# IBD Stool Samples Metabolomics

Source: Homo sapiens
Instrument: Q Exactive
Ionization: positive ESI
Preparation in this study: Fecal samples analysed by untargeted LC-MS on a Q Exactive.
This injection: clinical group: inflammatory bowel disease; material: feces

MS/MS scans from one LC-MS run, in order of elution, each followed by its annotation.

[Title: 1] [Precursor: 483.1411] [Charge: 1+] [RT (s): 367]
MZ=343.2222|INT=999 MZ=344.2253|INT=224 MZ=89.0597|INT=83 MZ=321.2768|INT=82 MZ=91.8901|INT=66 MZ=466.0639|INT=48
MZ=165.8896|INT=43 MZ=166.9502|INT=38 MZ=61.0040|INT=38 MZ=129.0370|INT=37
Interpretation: No confident match or formula.

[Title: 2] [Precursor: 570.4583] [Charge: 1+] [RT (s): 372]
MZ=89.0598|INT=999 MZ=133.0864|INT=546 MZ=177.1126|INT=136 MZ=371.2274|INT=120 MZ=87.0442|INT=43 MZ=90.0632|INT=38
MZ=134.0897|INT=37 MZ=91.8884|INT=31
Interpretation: Ion C29H64NO9+, likely [M+NH4]+ of C29H60O9; structure open. Likely class: Organooxygen compounds.
Candidates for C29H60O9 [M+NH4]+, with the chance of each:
CCCCCCCCCCCC(C)OCCOCCOCCOCCOCCOCCOCCOCCO 0.26
CCCCCCCCCCCCCOCCOCCOCCOCCOCCOCCOCCOCCO 0.14
CCCCCCCCCCC(CC)OCCOCCOCCOCCOCCOCCOCCOCCO (in silico) 0.04
CCCCCCC(CCCCCC)OCCOCCOCCOCCOCCOCCOCCOCCO (in silico) 0.03
something else 0.53
Annotated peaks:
87.0442 C4H7O2+
89.0598 C4H9O2+
133.0864 C6H13O3+
177.1126 C8H17O4+
371.2274 C16H35O9+

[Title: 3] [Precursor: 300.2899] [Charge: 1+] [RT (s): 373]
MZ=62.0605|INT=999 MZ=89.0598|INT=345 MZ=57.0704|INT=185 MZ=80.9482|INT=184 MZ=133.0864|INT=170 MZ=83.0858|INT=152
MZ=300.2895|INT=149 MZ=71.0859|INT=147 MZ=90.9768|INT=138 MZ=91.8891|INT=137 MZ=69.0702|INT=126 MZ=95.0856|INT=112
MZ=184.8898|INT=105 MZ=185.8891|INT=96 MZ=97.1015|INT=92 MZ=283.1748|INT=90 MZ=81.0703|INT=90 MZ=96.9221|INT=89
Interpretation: N-acylethanolamine; NAE 16:0; C18H37NO2; [M+H]+.
Annotated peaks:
57.0704 C4H9+
62.0605 C2H8NO+
69.0702 C5H9+
71.0859 C5H11+
81.0703 C6H9+
83.0858 C6H11+
95.0856 C7H11+
97.1015 C7H13+
300.2895 C18H38NO2+ (precursor)

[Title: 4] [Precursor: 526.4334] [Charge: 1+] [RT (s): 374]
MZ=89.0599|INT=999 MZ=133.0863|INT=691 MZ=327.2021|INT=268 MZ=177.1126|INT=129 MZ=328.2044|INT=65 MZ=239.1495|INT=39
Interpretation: Ion C27H60NO8+, likely [M+NH4]+ of C27H56O8; structure open.
Candidates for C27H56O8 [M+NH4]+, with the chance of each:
CCCCCCCCCCCCCOCCOCCOCCOCCOCCOCCOCCO 0.19
CCCCCCCCCCCC(C)OCCOCCOCCOCCOCCOCCOCCO (in silico) 0.10
something else 0.71
Annotated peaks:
327.2021 C14H31O8+

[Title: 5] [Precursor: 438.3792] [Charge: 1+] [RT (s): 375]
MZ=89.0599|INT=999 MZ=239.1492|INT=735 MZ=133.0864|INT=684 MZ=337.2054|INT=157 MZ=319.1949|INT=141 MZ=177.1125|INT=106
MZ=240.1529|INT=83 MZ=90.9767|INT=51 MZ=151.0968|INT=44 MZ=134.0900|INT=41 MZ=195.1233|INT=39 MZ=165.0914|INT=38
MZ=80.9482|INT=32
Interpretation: Ion C23H52NO6+, likely [M+NH4]+ of C23H48O6; structure open.
Candidates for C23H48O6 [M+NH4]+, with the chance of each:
2-[2-[2-[2-(2-tridecoxyethoxy)ethoxy]ethoxy]ethoxy]ethanol, CCCCCCCCCCCCCOCCOCCOCCOCCOCCO 0.14
CCCCCCCCCCCC(C)OCCOCCOCCOCCOCCO (in silico) 0.09
CCCCCCCC(CCCCC)OCCOCCOCCOCCOCCO 0.03
something else 0.74
Annotated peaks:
151.0968 C6H15O4+
239.1492 C10H23O6+

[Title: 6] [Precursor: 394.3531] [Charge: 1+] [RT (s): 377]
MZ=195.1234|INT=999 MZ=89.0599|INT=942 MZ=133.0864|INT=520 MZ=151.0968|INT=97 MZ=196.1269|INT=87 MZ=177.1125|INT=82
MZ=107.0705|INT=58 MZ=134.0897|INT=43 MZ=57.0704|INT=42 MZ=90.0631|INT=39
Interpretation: Ion C21H48NO5+, likely [M+NH4]+ of C21H44O5; structure open.
Candidates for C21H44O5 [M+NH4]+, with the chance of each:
2-[2-[2-(2-tridecoxyethoxy)ethoxy]ethoxy]ethanol, CCCCCCCCCCCCCOCCOCCOCCOCCO 0.13
2-[2-[2-(2-tridecan-7-yloxyethoxy)ethoxy]ethoxy]ethanol, CCCCCCC(CCCCCC)OCCOCCOCCOCCO 0.06
CCCCCCCCCCCC(C)OCCOCCOCCOCCO (in silico) 0.04
something else 0.77
Annotated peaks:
57.0704 C4H9+
107.0705 C4H11O3+
151.0968 C6H15O4+
195.1234 C8H19O5+

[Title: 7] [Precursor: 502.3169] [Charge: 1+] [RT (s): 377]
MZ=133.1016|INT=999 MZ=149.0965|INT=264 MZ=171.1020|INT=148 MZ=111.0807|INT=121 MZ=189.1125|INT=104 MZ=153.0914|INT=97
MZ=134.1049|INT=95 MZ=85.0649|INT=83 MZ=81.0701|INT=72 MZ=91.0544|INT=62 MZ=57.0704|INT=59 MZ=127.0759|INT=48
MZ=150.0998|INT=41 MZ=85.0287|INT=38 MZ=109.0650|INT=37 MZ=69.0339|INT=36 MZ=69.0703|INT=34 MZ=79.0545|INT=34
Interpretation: [M+NH4]+ of C29H40O6; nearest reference CCCc1ccc(C2OC(C(O)CO)C3OC(c4ccc(CCC)cc4)OC(CCC)C3O2)cc1, or a close isomer.
Annotated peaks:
79.0545 C6H7+
85.0649 C5H9O+
91.0544 C7H7+
109.0650 C7H9O+
133.1016 C10H13+
149.0965 C10H13O+
153.0914 C9H13O2+
171.1020 C9H15O3+
189.1125 C9H17O4+

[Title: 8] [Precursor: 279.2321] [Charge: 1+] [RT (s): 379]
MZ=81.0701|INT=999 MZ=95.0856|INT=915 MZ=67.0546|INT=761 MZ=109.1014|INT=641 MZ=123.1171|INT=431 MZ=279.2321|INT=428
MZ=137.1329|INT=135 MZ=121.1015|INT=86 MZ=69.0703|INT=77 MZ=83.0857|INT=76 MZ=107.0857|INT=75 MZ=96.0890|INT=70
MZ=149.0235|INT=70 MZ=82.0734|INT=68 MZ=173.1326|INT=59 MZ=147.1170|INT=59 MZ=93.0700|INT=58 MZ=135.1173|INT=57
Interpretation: Composition C18H31O2+; not identified further.
Annotated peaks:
67.0546 C5H7+
69.0703 C5H9+
81.0701 C6H9+
83.0857 C6H11+
93.0700 C7H9+
95.0856 C7H11+
107.0857 C8H11+
109.1014 C8H13+
121.1015 C9H13+
123.1171 C9H15+
135.1173 C10H15+
137.1329 C10H17+
147.1170 C11H15+
279.2321 C18H31O2+ (precursor)

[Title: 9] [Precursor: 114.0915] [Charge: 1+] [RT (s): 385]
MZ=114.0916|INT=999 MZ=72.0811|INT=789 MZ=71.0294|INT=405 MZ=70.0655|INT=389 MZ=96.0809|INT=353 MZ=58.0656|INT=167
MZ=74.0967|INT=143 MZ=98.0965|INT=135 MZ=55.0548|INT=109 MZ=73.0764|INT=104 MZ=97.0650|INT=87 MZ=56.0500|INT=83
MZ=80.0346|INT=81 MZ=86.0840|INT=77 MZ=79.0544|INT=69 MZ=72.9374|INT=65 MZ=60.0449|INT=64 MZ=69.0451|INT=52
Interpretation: Composition C6H12NO+; not identified further.
Annotated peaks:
55.0548 C4H7+
56.0500 C3H6N+
58.0656 C3H8N+
60.0449 C2H6NO+
70.0655 C4H8N+
72.0811 C4H10N+
79.0544 C6H7+
96.0809 C6H10N+
97.0650 C6H9O+
114.0916 C6H12NO+ (precursor)

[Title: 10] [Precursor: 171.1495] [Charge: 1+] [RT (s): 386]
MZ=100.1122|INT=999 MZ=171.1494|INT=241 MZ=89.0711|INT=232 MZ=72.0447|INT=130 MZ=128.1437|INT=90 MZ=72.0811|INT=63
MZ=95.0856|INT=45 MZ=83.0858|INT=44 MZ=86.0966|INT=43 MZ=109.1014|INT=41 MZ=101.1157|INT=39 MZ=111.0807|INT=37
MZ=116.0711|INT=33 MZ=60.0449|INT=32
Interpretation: Ion C9H19N2O+, likely [M+H]+ of C9H18N2O; structure open.
Candidates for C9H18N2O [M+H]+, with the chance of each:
3-amino-N-cyclohexylpropanamide, NCCC(=O)NC1CCCCC1 0.04
1-Cyclohexyl-3-ethylurea, CCNC(=O)NC1CCCCC1 0.04
2-amino-N-cyclohexylpropanamide, CC(N)C(=O)NC1CCCCC1 0.03
something else 0.89
Annotated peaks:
72.0447 C3H6NO+
72.0811 C4H10N+
83.0858 C6H11+
86.0966 C5H12N+
89.0711 C3H9N2O+
95.0856 C7H11+
100.1122 C6H14N+
109.1014 C8H13+
128.1437 C8H18N+
171.1494 C9H19N2O+ (precursor)

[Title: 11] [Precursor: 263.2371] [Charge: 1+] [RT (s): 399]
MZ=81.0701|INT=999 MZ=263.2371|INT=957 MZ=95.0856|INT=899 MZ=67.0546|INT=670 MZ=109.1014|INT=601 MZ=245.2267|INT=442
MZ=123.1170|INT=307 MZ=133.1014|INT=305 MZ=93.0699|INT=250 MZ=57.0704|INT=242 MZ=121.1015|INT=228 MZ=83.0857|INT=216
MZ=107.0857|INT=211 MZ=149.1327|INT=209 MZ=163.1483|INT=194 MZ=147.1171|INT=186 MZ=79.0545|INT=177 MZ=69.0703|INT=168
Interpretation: Composition C18H31O+; not identified further.
Annotated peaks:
57.0704 C4H9+
67.0546 C5H7+
69.0703 C5H9+
79.0545 C6H7+
81.0701 C6H9+
83.0857 C6H11+
93.0699 C7H9+
95.0856 C7H11+
107.0857 C8H11+
109.1014 C8H13+
121.1015 C9H13+
123.1170 C9H15+
133.1014 C10H13+
147.1171 C11H15+
149.1327 C11H17+
163.1483 C12H19+
245.2267 C18H29+
263.2371 C18H31O+ (precursor)

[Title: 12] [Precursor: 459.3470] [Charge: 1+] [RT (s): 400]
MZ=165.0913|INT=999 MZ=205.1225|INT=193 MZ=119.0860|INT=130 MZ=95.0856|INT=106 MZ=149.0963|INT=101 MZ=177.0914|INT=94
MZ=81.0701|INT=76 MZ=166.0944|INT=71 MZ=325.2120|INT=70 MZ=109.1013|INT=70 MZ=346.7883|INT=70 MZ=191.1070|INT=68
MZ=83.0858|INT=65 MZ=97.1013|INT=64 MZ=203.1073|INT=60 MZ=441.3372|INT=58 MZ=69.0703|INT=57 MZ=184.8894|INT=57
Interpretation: Composition C29H47O4+; not identified further.
Annotated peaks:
69.0703 C5H9+
81.0701 C6H9+
83.0858 C6H11+
95.0856 C7H11+
97.1013 C7H13+
109.1013 C8H13+
119.0860 C9H11+
149.0963 C10H13O+
165.0913 C10H13O2+
177.0914 C11H13O2+
191.1070 C12H15O2+
203.1073 C13H15O2+
205.1225 C13H17O2+
441.3372 C29H45O3+
